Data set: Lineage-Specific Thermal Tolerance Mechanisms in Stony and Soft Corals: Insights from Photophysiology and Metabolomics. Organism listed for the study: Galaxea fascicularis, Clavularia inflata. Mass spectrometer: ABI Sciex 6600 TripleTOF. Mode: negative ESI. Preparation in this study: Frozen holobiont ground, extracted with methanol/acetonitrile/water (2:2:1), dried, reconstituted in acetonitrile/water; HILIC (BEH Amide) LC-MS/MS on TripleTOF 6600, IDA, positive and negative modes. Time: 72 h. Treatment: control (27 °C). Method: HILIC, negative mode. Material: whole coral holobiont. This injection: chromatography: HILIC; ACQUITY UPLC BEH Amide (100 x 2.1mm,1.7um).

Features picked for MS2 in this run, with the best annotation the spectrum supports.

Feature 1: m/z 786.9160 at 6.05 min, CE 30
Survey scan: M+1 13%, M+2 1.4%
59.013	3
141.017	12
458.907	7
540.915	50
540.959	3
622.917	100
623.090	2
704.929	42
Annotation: Not annotated.

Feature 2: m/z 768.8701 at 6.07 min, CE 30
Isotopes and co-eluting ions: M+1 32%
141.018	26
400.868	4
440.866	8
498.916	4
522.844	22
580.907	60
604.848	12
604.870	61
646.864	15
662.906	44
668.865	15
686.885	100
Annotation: No confident match or formula.

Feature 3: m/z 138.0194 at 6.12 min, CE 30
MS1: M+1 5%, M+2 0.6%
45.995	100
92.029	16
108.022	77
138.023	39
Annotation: Ion C6H4NO3-, likely [M-H]- of C6H5NO3; structure open. Estimated probability 0.94.
Possible structures for C6H5NO3 [M-H]- (probability): 4-Nitrophenol, O=[N+]([O-])c1ccc(O)cc1 0.20; 2-nitrophenol, O=[N+]([O-])c1ccccc1O 0.17; 3-nitrophenol, O=[N+]([O-])c1cccc(O)c1 0.05; other 0.58

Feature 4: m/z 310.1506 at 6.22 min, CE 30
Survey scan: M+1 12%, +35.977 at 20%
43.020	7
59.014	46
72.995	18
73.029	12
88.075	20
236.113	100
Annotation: Formula only (level 4): ion C12H24NO8-; adduct uncertain.
Peaks: 236.113: C9H18NO6- (C3H6O2 lost); 88.075: C4H10NO-; 73.029: C3H5O2-; 72.995: C2HO3-; 59.014: C2H3O2-; 43.020: C2H3O-

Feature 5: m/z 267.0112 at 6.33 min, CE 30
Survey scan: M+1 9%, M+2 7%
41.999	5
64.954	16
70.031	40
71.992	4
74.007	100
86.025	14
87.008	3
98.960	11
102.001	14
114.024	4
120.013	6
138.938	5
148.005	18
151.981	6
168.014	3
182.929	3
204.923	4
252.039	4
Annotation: Ion C7H11N2O5S2-, likely [M-H]- of C7H12N2O5S2; structure open. Class: Carboxylic acids and derivatives. Estimated probability 0.98.
Peaks: 120.013: C3H6NO2S- (C4H5NO3S lost); 102.001: C3H4NOS- (C4H7NO4S lost); 86.025: C3H4NO2- (C4H7NO3S2 lost); 74.007: C2H4NS- (C5H7NO5S lost); 70.031: C3H4NO- (C4H7NO4S2 lost); 64.954: HS2-; 41.999: CNO-
Possible structures for C7H12N2O5S2 [M-H]- (probability): NC(CSSCC(NC=O)C(=O)O)C(=O)O (in silico) 0.17; NC(CSSCC(N)(C=O)C(=O)O)C(=O)O 0.05; NC(CSSC(C=O)C(N)C(=O)O)C(=O)O 0.04; other 0.74
